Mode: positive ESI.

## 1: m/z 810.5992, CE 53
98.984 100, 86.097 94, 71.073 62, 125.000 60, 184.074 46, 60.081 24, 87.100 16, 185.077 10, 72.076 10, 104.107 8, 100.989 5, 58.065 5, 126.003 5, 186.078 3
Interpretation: [M+H]+ of PC 38:4, C46H84NO8P. Confidence 0.97. Observed at 494 s.

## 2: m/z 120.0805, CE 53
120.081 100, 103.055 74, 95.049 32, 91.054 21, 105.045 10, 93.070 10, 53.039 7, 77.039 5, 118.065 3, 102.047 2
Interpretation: Composition C8H10N+; not identified further. Possibly formed in the source. Confidence 1.00. Observed at 504 s.

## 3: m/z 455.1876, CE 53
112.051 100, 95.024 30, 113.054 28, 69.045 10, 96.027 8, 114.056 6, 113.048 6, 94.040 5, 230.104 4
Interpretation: Composition C18H27N6O8+; not identified further. Class: Pyrimidine nucleosides. Confidence 1.00. Observed at 527 s.
Possible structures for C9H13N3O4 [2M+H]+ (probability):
  Deoxycytidine, N=c1ccn(C2CC(O)C(CO)O2)c(O)n1 (0.30)
  CC1OC(n2ccc(N)nc2=O)C(O)C1O (0.24)
  CC1OC(n2ccc(N)nc2=O)OC1CO (0.04)
  Pentopyranine-C, N=c1ccn(C2OCC(O)CC2O)c(O)n1 (0.03)
  not listed (0.39)

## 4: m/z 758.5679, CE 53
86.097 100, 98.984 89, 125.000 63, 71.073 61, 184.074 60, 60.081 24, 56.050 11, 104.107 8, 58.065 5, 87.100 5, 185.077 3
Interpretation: Fragments are those of a phosphatidylcholine. Mass fits PC 34:2, C42H80NO8P, as [M+H]+. Observed at 507 s.

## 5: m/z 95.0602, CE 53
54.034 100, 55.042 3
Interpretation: Composition C5H7N2+; not identified further. Confidence 1.00. Observed at 514 s.

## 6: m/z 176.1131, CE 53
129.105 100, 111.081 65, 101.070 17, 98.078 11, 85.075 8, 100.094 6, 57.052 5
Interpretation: Unassigned. Observed at 504 s.

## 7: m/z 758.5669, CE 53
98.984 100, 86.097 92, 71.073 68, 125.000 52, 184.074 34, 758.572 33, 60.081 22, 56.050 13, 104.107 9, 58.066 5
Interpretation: C42H80NO8P, seen as [M+H]+: PC 34:2. Only the total of carbons and double bonds is known. Belongs to phosphatidylcholine. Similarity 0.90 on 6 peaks. Observed at 523 s.

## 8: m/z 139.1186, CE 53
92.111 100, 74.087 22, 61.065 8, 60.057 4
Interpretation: No confident match or formula. Observed at 536 s.

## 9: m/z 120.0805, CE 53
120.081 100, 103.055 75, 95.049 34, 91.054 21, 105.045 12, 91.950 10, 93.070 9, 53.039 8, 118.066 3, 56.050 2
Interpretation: Composition C8H10N+; not identified further. Confidence 1.00. Observed at 526 s.

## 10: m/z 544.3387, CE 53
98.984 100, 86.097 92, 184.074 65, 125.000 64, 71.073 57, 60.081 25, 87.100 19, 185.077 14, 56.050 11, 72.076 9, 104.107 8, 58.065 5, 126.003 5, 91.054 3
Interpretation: Lipid: LPC 20:4 (C28H50NO7P, [M+H]+). Observed at 540 s.

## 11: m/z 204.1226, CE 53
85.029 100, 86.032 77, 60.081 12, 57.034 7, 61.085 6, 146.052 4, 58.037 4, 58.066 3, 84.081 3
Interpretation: Composition C9H18NO4+; not identified further. Class: Fatty Acyls. Confidence 1.00. Observed at 510 s.
Possible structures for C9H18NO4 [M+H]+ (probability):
  Acetylcarnitine, CC(=O)OC(CC(=O)O)C[N+](C)(C)C (0.30)
  not listed (0.70)

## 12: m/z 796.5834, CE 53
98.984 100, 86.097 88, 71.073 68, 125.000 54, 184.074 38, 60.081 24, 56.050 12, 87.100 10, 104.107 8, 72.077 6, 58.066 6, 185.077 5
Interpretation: Best ion formula, uncertain: C45H83NO8P+. Observed at 497 s.

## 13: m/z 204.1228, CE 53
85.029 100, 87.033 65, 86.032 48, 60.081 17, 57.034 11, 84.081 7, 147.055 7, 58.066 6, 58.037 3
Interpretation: Composition C9H18NO4+; not identified further. Confidence 1.00. Observed at 514 s.

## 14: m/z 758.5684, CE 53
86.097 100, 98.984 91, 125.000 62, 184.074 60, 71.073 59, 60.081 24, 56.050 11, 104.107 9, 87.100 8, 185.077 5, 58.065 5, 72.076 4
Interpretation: Level 3: PC 34:2 | C42H80NO8P | [M+H]+. Observed at 501 s.

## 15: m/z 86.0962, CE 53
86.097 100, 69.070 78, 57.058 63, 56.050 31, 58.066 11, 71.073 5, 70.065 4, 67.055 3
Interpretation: Composition C5H12N+; not identified further. Confidence 1.00. Observed at 533 s.

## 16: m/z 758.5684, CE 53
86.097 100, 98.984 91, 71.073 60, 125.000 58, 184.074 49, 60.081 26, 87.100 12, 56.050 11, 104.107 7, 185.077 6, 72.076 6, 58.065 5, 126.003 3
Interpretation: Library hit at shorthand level: PC 34:2 | C42H80NO8P | [M+H]+. Class: phosphatidylcholine. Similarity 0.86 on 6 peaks. Observed at 501 s.

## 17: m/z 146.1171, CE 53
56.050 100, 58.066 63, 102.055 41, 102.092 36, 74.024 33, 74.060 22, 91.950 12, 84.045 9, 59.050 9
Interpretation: Composition C7H16NO2+; not identified further. Confidence 0.97. Observed at 531 s.

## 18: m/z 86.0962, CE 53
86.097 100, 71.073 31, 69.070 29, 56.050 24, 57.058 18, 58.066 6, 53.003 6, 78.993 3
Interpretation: Composition C5H12N+; not identified further. Confidence 1.00. Observed at 511 s.

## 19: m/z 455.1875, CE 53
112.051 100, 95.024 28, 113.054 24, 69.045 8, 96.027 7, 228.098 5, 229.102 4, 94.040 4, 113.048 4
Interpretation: Composition C18H27N6O8+; not identified further. Class: Pyrimidine nucleosides. Confidence 1.00. Observed at 524 s.
Possible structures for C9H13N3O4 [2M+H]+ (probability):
  Deoxycytidine, N=c1ccn(C2CC(O)C(CO)O2)c(O)n1 (0.30)
  CC1OC(n2ccc(N)nc2=O)C(O)C1O (0.24)
  CC1OC(n2ccc(N)nc2=O)OC1CO (0.04)
  Pentopyranine-C, N=c1ccn(C2OCC(O)CC2O)c(O)n1 (0.03)
  not listed (0.39)

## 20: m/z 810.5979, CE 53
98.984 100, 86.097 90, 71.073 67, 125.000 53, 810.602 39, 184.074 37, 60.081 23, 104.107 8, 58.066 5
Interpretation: [M+H]+ of PC 38:4, C46H84NO8P. Confidence 0.97. Observed at 490 s.

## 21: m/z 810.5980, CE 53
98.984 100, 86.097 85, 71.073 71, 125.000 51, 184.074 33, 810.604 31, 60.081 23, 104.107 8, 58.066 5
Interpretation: [M+H]+ of PC 38:4, C46H84NO8P. Confidence 0.97. Observed at 511 s.

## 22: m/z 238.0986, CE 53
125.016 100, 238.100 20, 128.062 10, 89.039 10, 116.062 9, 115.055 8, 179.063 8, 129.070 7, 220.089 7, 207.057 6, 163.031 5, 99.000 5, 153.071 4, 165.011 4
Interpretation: [M+H]+ of Ketamine (C13H16ClNO); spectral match. CNC1(c2ccccc2Cl)CCCCC1=O. Observed at 511 s.

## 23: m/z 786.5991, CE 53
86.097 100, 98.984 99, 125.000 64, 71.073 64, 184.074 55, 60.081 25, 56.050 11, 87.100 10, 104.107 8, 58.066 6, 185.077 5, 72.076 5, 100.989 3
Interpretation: Lipid: PC 36:2 (C44H84NO8P, [M+H]+). Observed at 504 s.

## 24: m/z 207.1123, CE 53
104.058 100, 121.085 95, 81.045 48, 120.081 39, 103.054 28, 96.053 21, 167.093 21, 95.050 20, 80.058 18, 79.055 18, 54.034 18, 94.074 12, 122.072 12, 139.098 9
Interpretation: Composition C11H15N2O2+; not identified further. Confidence 0.99. Observed at 488 s.

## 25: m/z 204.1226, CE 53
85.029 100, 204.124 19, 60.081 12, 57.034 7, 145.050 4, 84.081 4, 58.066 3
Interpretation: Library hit: Acetylcarnitine; C9H17NO4; [M+H]+; CC(=O)OC(CC(=O)[O-])C[N+](C)(C)C. Belongs to Lipids and lipid-like molecules > Fatty Acyls. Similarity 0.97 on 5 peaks. Observed at 530 s.

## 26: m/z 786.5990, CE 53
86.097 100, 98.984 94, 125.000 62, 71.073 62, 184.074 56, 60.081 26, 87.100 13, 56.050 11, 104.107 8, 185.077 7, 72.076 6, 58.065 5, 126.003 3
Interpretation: PC 36:2, C44H84NO8P, [M+H]+; phosphatidylcholine by its class-specific fragments. Observed at 501 s.

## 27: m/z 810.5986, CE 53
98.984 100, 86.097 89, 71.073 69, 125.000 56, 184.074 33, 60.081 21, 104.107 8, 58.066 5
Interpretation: [M+H]+ of PC 38:4, C46H84NO8P. Confidence 0.97. Observed at 504 s.

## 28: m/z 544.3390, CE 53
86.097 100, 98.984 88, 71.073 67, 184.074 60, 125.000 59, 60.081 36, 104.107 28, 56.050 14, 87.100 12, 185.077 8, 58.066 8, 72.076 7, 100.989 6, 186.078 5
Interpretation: lysophosphatidylcholine; LPC 20:4; C28H50NO7P; [M+H]+. Observed at 544 s.

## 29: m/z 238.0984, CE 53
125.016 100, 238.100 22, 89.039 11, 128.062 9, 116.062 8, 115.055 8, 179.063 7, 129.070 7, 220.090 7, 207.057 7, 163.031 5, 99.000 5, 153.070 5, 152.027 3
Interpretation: [M+H]+, C13H16ClNO, CNC1(c2ccccc2Cl)CCCCC1=O, Ketamine [level 2]. (Benzene and substituted derivatives). Observed at 533 s.

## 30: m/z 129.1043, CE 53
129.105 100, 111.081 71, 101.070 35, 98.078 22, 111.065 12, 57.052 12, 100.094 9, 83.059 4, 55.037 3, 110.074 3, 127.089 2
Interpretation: Unknown. Observed at 504 s.

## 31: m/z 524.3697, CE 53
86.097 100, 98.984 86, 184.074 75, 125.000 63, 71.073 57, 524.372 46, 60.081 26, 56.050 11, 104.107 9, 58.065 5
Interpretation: [M+H]+ of LPC 18:0, C26H54NO7P (rule-based lipid annotation). Observed at 540 s.

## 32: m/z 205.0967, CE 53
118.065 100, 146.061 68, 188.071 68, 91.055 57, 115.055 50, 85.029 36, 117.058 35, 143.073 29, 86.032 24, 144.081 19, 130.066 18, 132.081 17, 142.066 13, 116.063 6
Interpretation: [M+H]+, C11H12N2O2, NC(Cc1c[nH]c2ccccc12)C(=O)O, Tryptophan [level 2]. Class: Organoheterocyclic compounds / Indoles and derivatives. Observed at 530 s.

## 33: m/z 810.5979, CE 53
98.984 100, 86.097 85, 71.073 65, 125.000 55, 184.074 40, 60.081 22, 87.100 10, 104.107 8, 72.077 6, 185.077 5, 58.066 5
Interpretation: [M+H]+ of PC 38:4, C46H84NO8P. Confidence 0.97. Observed at 491 s.

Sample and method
Species: Rattus norvegicus
Mass spectrometer: Thermo Q Exactive Orbitrap
Preparation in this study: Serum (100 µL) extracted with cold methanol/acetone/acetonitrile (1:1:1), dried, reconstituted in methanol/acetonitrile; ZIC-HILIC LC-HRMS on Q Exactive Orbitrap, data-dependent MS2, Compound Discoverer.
Sample metadata: time: 3 weeks treatment; health: control (group housed); treatment: vehicle (saline); material: serum; chromatography: HILIC; SeQuant ZIC-HILIC (150 x 2.1mm,5um)
Study: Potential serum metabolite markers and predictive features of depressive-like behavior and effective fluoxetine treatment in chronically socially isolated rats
